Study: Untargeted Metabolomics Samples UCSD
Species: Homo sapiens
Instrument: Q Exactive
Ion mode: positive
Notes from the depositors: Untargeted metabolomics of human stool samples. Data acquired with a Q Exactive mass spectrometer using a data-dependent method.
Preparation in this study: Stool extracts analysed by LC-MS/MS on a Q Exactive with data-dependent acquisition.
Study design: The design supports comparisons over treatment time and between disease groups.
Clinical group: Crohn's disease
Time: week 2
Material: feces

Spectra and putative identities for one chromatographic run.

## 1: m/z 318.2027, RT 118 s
strong (>30%): 173.1287 [C8H17N2O2+] 86.0965 [C5H12N+]
medium (5-30%): 301.1186 252.0245 211.0868 201.1237 [C9H17N2O3+] 189.0550 187.1446 [C9H19N2O2+] 174.1320 128.1072 [C7H14NO+] 87.0553 [C3H7N2O+] 72.0810 [C4H10N+] 70.0654 [C4H8N+] 60.0448 [C2H6NO+]
weak (<5%): 261.1312 237.0753 215.1395 159.1129 [C7H15N2O2+] 136.0762 129.1025 120.0808 118.0865 105.0659 84.0809
What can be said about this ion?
Likely formula C14H27N3O5 ([M+H]+, ion C14H28N3O5+). Class: Carboxylic acids and derivatives.
Candidates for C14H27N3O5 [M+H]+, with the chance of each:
- Ser-Ile-Val, CCC(C)C(NC(=O)C(N)CO)C(=O)NC(C(=O)O)C(C)C, p=35%
- Ser-Leu-Val, CC(C)CC(NC(=O)C(N)CO)C(=O)NC(C(=O)O)C(C)C, p=11%
- none of these, p=54%

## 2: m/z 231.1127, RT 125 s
strong (>30%): 144.0810 [C10H10N+ loss of C3H5NO2]
medium (5-30%): 231.1128 [C13H15N2O2+ (precursor)] 202.0867 [C12H12NO2+ loss of CH3N] 185.1076 [C12H13N2+ loss of CH2O2] 158.0964 [C11H12N+ loss of C2H3NO2] 146.0966 [C10H12N+ loss of C3H3NO2] 145.0842 132.1022 86.0965 72.0810 [C4H10N+]
weak (<5%): 214.0868 [C13H12NO2+ loss of NH3] 208.9550 187.1229 170.0965 168.1018 159.0997 159.0919 147.1001 130.0653 114.0550 70.0655 55.0547
Annotation?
Likely formula C13H14N2O2 ([M+H]+, ion C13H15N2O2+).
Candidates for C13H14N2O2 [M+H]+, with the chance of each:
- CC1(C(=O)O)NCCc2c1[nH]c1ccccc21, p=8%
- CN1Cc2[nH]c3ccccc3c2CC1C(=O)O, p=5%
- Tetrahydroharman-3-carboxylic acid, CC1NC(C(=O)O)Cc2c1[nH]c1ccccc21, p=5%
- none of these, p=82%

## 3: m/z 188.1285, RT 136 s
strong (>30%): 170.1176 [C9H16NO2+ loss of H2O] 156.1019 [C8H14NO2+ loss of CH4O] 138.0916 [C8H12NO+ loss of CH6O2] 110.0965 [C7H12N+ loss of C2H6O3]
medium (5-30%): 171.1209 140.1072 [C8H14NO+ loss of CH4O2] 139.0949 110.0601 [C6H8NO+ loss of C3H10O2] 95.0855 [C7H11+ loss of C2H7NO3]
weak (<5%): 157.1051 111.0998 97.0648 96.0807 [C6H10N+ loss of C3H8O3] 96.0443 [C5H6NO+ loss of C4H12O2] 93.0699 85.0648 83.0856 82.0652 69.0702 [C5H9+] 55.0547
Annotation?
Likely formula C9H17NO3 ([M+H]+, ion C9H18NO3+).

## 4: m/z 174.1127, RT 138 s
strong (>30%): 128.1071 [C7H14NO+ loss of CH2O2] 86.0965 [C5H12N+ loss of C3H4O3]
medium (5-30%): 132.1021 [C6H14NO2+ loss of C2H2O] 87.0998
weak (<5%): 129.1104 69.0701
What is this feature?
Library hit: N-acetyl-l-leucine; C8H15NO3; [M+H]+; CC(=O)NC(CC(C)C)C(=O)O. The isomer N-Acetyl-D-allo-isoleucine (CCC(C)C(NC(C)=O)C(=O)O) fits about as well. (Organic acids and derivatives > Carboxylic acids and derivatives)

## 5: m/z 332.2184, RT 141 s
strong (>30%): 86.0965 [C5H12N+] 72.0810 [C4H10N+] 70.0654 [C4H8N+]
medium (5-30%): 286.1068 251.0710 250.1435 [C14H20NO3+ loss of CH10N2O2] 240.1018 233.1496 [C10H21N2O4+ loss of C5H9NO] 214.1632 201.1237 [C9H17N2O3+] 188.0707 186.1683 185.1652 [C10H21N2O+] 173.1285 [C8H17N2O2+] 159.0760 [C6H11N2O3+] 146.1177 [C7H16NO2+] 143.1180 [C7H15N2O+] 141.0660 [C6H9N2O2+] 132.1023 [C6H14NO2+] 130.0656 [C9H8N+] 129.1024 [C6H13N2O+] 123.0442 [C7H7O2+] 121.0648 [C8H9O+] 120.0807 [C8H10N+] 116.0707 [C5H10NO2+] 87.0998 84.0808 [C5H10N+] 74.0603 [C3H8NO+]
Annotation?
Likely formula C15H29N3O5 ([M+H]+, ion C15H30N3O5+).
Candidates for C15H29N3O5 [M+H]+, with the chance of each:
- Thr-Val-Leu, CC(C)CC(NC(=O)C(NC(=O)C(N)C(C)O)C(C)C)C(=O)O, p=6%
- Leu-Thr-Val, CC(C)CC(N)C(=O)NC(C(=O)NC(C(=O)O)C(C)C)C(C)O, p=5%
- Leu-Val-Thr, CC(C)CC(N)C(=O)NC(C(=O)NC(C(=O)O)C(C)O)C(C)C, p=4%
- Val-Ile-Thr, CCC(C)C(NC(=O)C(N)C(C)C)C(=O)NC(C(=O)O)C(C)O, p=3%
- none of these, p=82%

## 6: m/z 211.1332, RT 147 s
strong (>30%): 151.1118 [C10H15O+ from *C1CCC(=O)C1CC=CCC] 133.1014 [C10H13+ loss of C2H6O3]
medium (5-30%): 211.1330 [C12H19O3+ (precursor)] 193.1226 [C12H17O2+ loss of H2O] 175.1119 [C12H15O+ loss of 2 H2O] 155.0703 [C8H11O3+ from *CC1C(=O)CCC1CC(=O)O] 152.1151 147.1170 [C11H15+ loss of CH2O2 + H2O] 137.0599 [C8H9O2+ loss of C4H10O] 134.1047 131.0857 [C10H11+ loss of C2H8O3] 119.0856 [C9H11+ loss of C3H8O3] 109.0649 [C7H9O+] 107.0856 [C8H11+] 105.0699 [C8H9+] 93.0699 [C7H9+] 91.0542 [C7H7+] 81.0700 [C6H9+] 69.0701 [C5H9+ from *CC=CCC]
weak (<5%): 194.1261 194.1179 165.1273 [C11H17O+ loss of CH2O2] 124.0758 95.0491 [C6H7O+] 86.0965 85.0649 [C5H9O+] 79.0543 [C6H7+] 67.0545 [C5H7+]
What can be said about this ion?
[M+H]+ of Jasmonic acid (C12H18O3); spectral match. CCC=CCC1C(=O)CCC1CC(=O)O

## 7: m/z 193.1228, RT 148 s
strong (>30%): 146.0602 133.1014 [C10H13+ loss of C2H4O2]
medium (5-30%): 193.1226 [C12H17O2+ (precursor)] 175.1120 [C12H15O+ loss of H2O] 147.1170 [C11H15+ loss of CH2O2] 147.0635 135.0443 [C8H7O2+ loss of C4H10] 134.1047 131.0858 [C10H11+ loss of C2H6O2] 105.0700 [C8H9+ loss of C4H8O2] 91.0542 [C7H7+] 67.0545 [C5H7+]
weak (<5%): 174.0554 133.0650 125.0599 119.0857 109.9589 107.9599 93.0698 89.0596 79.0544 [C6H7+]
Which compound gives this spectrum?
Composition C12H17O2+; not identified further.

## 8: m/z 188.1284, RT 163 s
strong (>30%): 86.0965 [C5H12N+]
medium (5-30%): 142.1228 [C8H16NO+ loss of CH2O2] 132.1021 [C6H14NO2+ loss of C3H4O] 87.0998 57.0339 [C3H5O+]
weak (<5%): 143.1261 69.0702
Which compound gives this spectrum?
Likely formula C9H17NO3 ([M+H]+, ion C9H18NO3+). Class: Carboxylic acids and derivatives.
Candidates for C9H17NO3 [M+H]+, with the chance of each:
- 4-methyl-2-(propanoylamino)pentanoic acid, CCC(=O)NC(CC(C)C)C(=O)O, p=22%
- none of these, p=78%

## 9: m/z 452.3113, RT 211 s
strong (>30%): 452.3118 [C24H42N3O5+ (precursor)] 156.0768 [C6H10N3O2+] 110.0714 [C5H8N3+]
medium (5-30%): 406.3063 [C23H40N3O3+ loss of CH2O2] 287.1389 180.1020 [C10H14NO2+] 112.0871 [C5H10N3+] 111.0747 95.0854 [C7H11+] 95.0604 [C5H7N2+] 81.0700 [C6H9+]
weak (<5%): 408.3205 407.3106 253.1953 147.1173 145.1014 135.1171 121.1014 [C9H13+] 119.0857 109.1013 [C8H13+] 99.0804 97.1012 91.8918 86.0964 83.0856 83.0605 [C4H7N2+] 71.0857 69.0702
What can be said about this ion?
Likely formula C24H41N3O5 ([M+H]+, ion C24H42N3O5+). Class: Carboxylic acids and derivatives.
Candidates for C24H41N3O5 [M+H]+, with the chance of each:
- O=C(O)CCCCCCCCCCCCCCCCC(=O)NC(Cc1cnc[nH]1)C(=O)O (in silico), p=9%
- O=C(CCCCCCCC1OC1CCCCCCCCO)NC(Cc1cnc[nH]1)C(=O)O (in silico), p=5%
- none of these, p=86%

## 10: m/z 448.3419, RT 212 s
strong (>30%): 431.3347 430.3314 [C27H44NO3+ loss of H2O]
medium (5-30%): 128.0708 [C6H10NO2+]
weak (<5%): 448.3422 [C27H46NO4+ (precursor)] 432.3376 273.2214 255.2102 180.1023 161.1325 156.1020 136.0620 100.0757 95.0856
Identity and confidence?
Composition C27H46NO4+; not identified further. Class: Steroids and steroid derivatives.

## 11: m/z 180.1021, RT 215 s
strong (>30%): 180.1021 [C10H14NO2+ (precursor)]
medium (5-30%): 162.0914 [C10H12NO+ loss of H2O] 121.0887 [C8H11N+•] 120.0809 [C8H10N+ loss of C2H4O2]
weak (<5%): 139.9636 138.0917 [C8H12NO+ loss of C2H2O] 134.0968 [C9H12N+ loss of CH2O2] 123.0805 [C8H11O+ loss of C2H3NO] 121.1011 [C9H13+ loss of CHNO2] 121.0844 111.9685 107.0730
What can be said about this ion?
Composition C10H14NO2+; not identified further.

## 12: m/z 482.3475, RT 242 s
strong (>30%): 429.3000 [C27H41O4+ loss of 2 H2O + NH3] 411.2896 [C27H39O3+ loss of H9NO3] 393.2784 [C27H37O2+ loss of H11NO4] 285.1846 251.1794 [C19H23+]
medium (5-30%): 447.3110 [C27H43O5+ loss of H2O + NH3] 431.3152 413.3046 394.2815 367.3001 [C26H39O+] 311.2008 287.2006 286.1883 269.1901 252.1829 183.1169 [C14H15+] 169.1012 [C13H13+] 161.1324 [C12H17+] 159.1168 [C12H15+] 147.1169 [C11H15+] 145.1014 [C11H13+] 133.1015 [C10H13+] 119.0857 [C9H11+] 109.1013 [C8H13+] 107.0856 [C8H11+] 104.1070 95.0855 [C7H11+] 81.0699 [C6H9+]
What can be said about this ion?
Likely formula C27H44O6 ([M+NH4]+, ion C27H48NO6+).

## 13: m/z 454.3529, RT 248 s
strong (>30%): 401.3050 [C26H41O3+ loss of 2 H2O + NH3]
medium (5-30%): 402.3083 385.3109 383.2943 [C26H39O2+ loss of H9NO3] 366.2872 365.2838 [C26H37O+ loss of H11NO4] 347.2737 269.1902 253.1954 251.1792 243.1743 [C17H23O+] 185.1325 [C14H17+] 161.1329 [C12H17+] 159.1167 [C12H15+] 157.1012 [C12H13+] 147.1170 [C11H15+] 145.1015 [C11H13+] 135.1171 [C10H15+] 133.1016 [C10H13+] 129.0912 [C7H13O2+] 121.1014 [C9H13+] 119.0857 [C9H11+] 113.0962 [C7H13O+] 111.0806 [C7H11O+] 109.1012 [C8H13+] 107.0856 [C8H11+] 95.0856 [C7H11+] 81.0700 [C6H9+]
Best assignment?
Likely formula C26H44O5 ([M+NH4]+, ion C26H48NO5+). Class: Steroids and steroid derivatives.

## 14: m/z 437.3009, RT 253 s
strong (>30%): 437.3006 [C24H41N2O5+ (precursor)] 339.2277 [C18H31N2O4+ loss of C6H10O] 276.1956 [C17H26NO2+] 267.2066 [C15H27N2O2+] 204.1749 [C14H22N+]
medium (5-30%): 419.2905 [C24H39N2O4+ loss of H2O] 374.2691 [C23H36NO3+ loss of CH5NO2] 340.2315 321.2170 [C18H29N2O3+] 303.2076 [C18H27N2O2+] 277.1991 275.2120 [C17H27N2O+] 268.2101 258.1850 [C17H24NO+] 205.1783 135.1171 [C10H15+] 130.0866 [C6H12NO2+] 125.0964 [C8H13O+] 107.0854 [C8H11+] 99.0803 [C6H11O+] 97.1013 [C7H13+] 84.0808 [C5H10N+] 81.0700 [C6H9+] 71.0858 [C5H11+] 55.0547 [C4H7+]
weak (<5%): 401.2787 322.2216 133.1015 [C10H13+]
Which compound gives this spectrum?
Ion formula probably C24H41N2O5+.

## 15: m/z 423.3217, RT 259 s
strong (>30%): 405.3112 [C24H41N2O3+ loss of H2O] 130.0652 [C9H8N+] 112.0758 [C6H10NO+] 90.9766 70.0654 [C4H8N+]
medium (5-30%): 406.3148 389.2693 387.3012 [C24H39N2O2+ loss of 2 H2O] 371.2580 353.2485 259.2058 [C18H27O+] 257.1904 256.1526 255.1491 220.9346 168.1019 [C9H14NO2+] 157.0974 [C7H13N2O2+] 133.1013 [C10H13+] 131.1182 [C6H15N2O+] 129.1023 [C6H13N2O+] 121.1013 [C9H13+] 114.0916 [C6H12NO+] 113.0791 107.0855 [C8H11+] 105.0700 [C8H9+] 95.0854 [C7H11+] 81.0700 [C6H9+] 67.0546 [C5H7+]
Annotation?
Ion formula probably C24H43N2O4+.
Candidates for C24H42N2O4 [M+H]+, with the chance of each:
- CC(CCC(=O)NN)C1CCC2C3C(O)CC4CC(O)CCC4(C)C3CC(O)C12C, p=14%
- none of these, p=86%

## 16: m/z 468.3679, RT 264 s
strong (>30%): 415.3211 [C27H43O3+ loss of 2 H2O + NH3] 399.3247 398.3136 397.3102 [C27H41O2+ loss of H9NO3] 159.1168 [C12H15+]
medium (5-30%): 417.3357 381.3145 379.3000 [C27H39O+ loss of H11NO4] 343.1283 213.1640 [C16H21+] 206.0814 [C11H12NO3+] 175.1481 [C13H19+] 175.1121 [C12H15O+] 173.1327 [C13H17+] 161.1326 [C12H17+] 149.0962 [C10H13O+] 147.1170 [C11H15+] 145.1014 [C11H13+] 135.1170 [C10H15+] 133.1016 [C10H13+] 121.1014 [C9H13+] 119.0854 [C9H11+] 109.1014 [C8H13+] 107.0856 [C8H11+] 105.0699 [C8H9+] 95.0855 [C7H11+] 93.0699 [C7H9+] 81.0701 [C6H9+]
Which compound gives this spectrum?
[M+NH4]+ of C27H46O5: trihydroxycholestanoic acid, CC(CCCC(C)C1CCC2C3C(O)CC4CC(O)CCC4(C)C3CC(O)C12C)C(=O)O, or an isomer much like it. Class: Steroids and steroid derivatives.
Candidates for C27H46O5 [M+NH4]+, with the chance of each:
- trihydroxycholestanoic acid, CC(CCCC(C)C1CCC2C3C(O)CC4CC(O)CCC4(C)C3CC(O)C12C)C(=O)O, p=36%
- CC(CCCC(C)C1CC(O)C2C3C(O)CC4CC(O)CCC4(C)C3CCC12C)C(=O)O, p=3%
- none of these, p=61%

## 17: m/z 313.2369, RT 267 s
strong (>30%): 295.2265 [C18H31O3+ loss of H2O] 277.2159 [C18H29O2+ loss of 2 H2O] 173.1173 165.1274 [C11H17O+] 155.1068 147.1170 [C11H15+] 139.1119 [C9H15O+] 121.1014 [C9H13+] 113.0962 [C7H13O+] 109.1013 [C8H13+] 107.0856 [C8H11+] 95.0855 [C7H11+] 93.0699 [C7H9+] 85.1012 [C6H13+] 81.0700 [C6H9+] 69.0702 [C5H9+] 67.0545 [C5H7+]
medium (5-30%): 248.9005 167.1070 [C10H15O2+] 149.0964 [C10H13O+] 141.1275 119.0857 [C9H11+] 105.0700 [C8H9+] 99.0805 [C6H11O+] 97.0648 [C6H9O+] 91.0543 [C7H7+] 83.0857 [C6H11+] 57.0703 [C4H9+]
Best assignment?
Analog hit: FA 18:1;O2 | [M+H-H2O]+ | delta +15.9949 | +O. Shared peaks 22, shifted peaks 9. That gives C18H33O4+. The formula is firmer than the structure.

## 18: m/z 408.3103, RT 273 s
strong (>30%): 374.2762 373.2733 [C24H37O3+ loss of H2O + NH3] 355.2626 [C24H35O2+ loss of 2 H2O + NH3] 337.2529 [C24H33O+ loss of H9NO3] 327.2678 [C23H35O+ loss of CH7NO3] 309.2569 [C23H33+ loss of CH9NO4]
medium (5-30%): 392.2877 391.2842 [C24H39O4+ loss of NH3] 356.2672 338.2554 335.2190 328.2720 310.2607 215.1797 [C16H23+] 199.1486 [C15H19+] 161.1328 [C12H17+] 149.1326 [C11H17+] 147.1173 [C11H15+] 145.1015 [C11H13+] 131.1184 121.1015 [C9H13+] 114.0916 109.1013 [C8H13+] 95.0856 [C7H11+] 93.0700 [C7H9+] 90.9766 81.0700 [C6H9+] 69.0702 [C5H9+]
What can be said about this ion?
Composition C24H42NO4+; not identified further. Class: Steroids and steroid derivatives.

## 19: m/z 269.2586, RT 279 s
strong (>30%): 269.2586 [C16H33N2O+ (precursor)] 73.0399 [C2H5N2O+]
medium (5-30%): 226.2525 [C15H32N+ loss of HNCO] 97.1012 [C7H13+] 83.0856 [C6H11+] 81.0700 [C6H9+] 71.0858 [C5H11+] 69.0702 [C5H9+] 61.0400 57.0703 [C4H9+]
weak (<5%): 252.2309 135.1169 111.1170 [C8H15+] 107.0855 95.0855 [C7H11+] 58.0655 55.0547 [C4H7+]
Which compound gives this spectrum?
Likely formula C16H32N2O ([M+H]+, ion C16H33N2O+).

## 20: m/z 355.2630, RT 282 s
strong (>30%): 355.2629 [C24H35O2+ (precursor)] 309.2575 [C23H33+ loss of CH2O2] 145.1013 [C11H13+]
medium (5-30%): 337.2529 [C24H33O+ loss of H2O] 310.2610 215.1793 [C16H23+] 213.1643 [C16H21+] 201.1639 [C15H21+] 199.1485 [C15H19+] 175.1120 [C12H15O+] 161.1324 [C12H17+] 159.1168 [C12H15+] 149.1325 [C11H17+] 147.1172 [C11H15+] 146.1045 135.1169 [C10H15+] 133.1014 [C10H13+] 121.1013 [C9H13+] 109.1014 [C8H13+] 107.0855 [C8H11+] 105.0699 [C8H9+] 95.0856 [C7H11+] 93.0698 [C7H9+] 90.9766 81.0699 [C6H9+]
weak (<5%): 227.1796 [C17H23+] 187.1485 [C14H19+] 163.1480 [C12H19+]
Identity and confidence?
Composition C24H35O2+; not identified further. Class: Steroids and steroid derivatives.

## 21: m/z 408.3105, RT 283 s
strong (>30%): 373.2735 [C24H37O3+ loss of H2O + NH3] 355.2629 [C24H35O2+ loss of 2 H2O + NH3] 309.2575 [C23H33+ loss of CH9NO4] 145.1013 [C11H13+]
medium (5-30%): 392.2878 391.2838 [C24H39O4+ loss of NH3] 374.2771 356.2665 338.2555 337.2523 [C24H33O+ loss of H9NO3] 327.2680 319.2422 310.2609 215.1794 [C16H23+] 213.1643 [C16H21+] 201.1641 [C15H21+] 199.1484 [C15H19+] 161.1323 [C12H17+] 159.1170 [C12H15+] 149.1326 [C11H17+] 147.1171 [C11H15+] 121.1013 [C9H13+] 109.1012 [C8H13+] 107.0855 [C8H11+] 95.0855 [C7H11+] 81.0700 [C6H9+]
weak (<5%): 146.1046 90.9765
What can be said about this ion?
Level 3: C24H38O4 | [M+NH4]+ | 12-Ketolithocholic acid or isomer | CC(CCC(=O)O)C1CCC2C3CCC4CC(O)CCC4(C)C3CC(=O)C12C

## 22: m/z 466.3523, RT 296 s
strong (>30%): 395.2935 [C27H39O2+ loss of H9NO3] 191.1066 [C12H15O2+] 151.0754 [C9H11O2+] 81.0700 [C6H9+]
medium (5-30%): 447.3387 429.3358 413.3054 [C27H41O3+ loss of 2 H2O + NH3] 215.1789 [C16H23+] 205.1227 [C13H17O2+] 189.1274 [C13H17O+] 177.0913 [C11H13O2+] 159.1170 [C12H15+] 152.0790 149.0961 [C10H13O+] 147.1168 [C11H15+] 145.1017 [C11H13+] 135.1172 [C10H15+] 123.1168 [C9H15+] 121.1014 [C9H13+] 109.1013 [C8H13+] 107.0856 [C8H11+] 95.0856 [C7H11+] 93.0699 [C7H9+] 91.8908 83.0857 [C6H11+] 69.0702 [C5H9+] 67.0546 [C5H7+] 55.0547 [C4H7+]
Annotation?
Likely formula C27H44O5 ([M+NH4]+, ion C27H48NO5+).
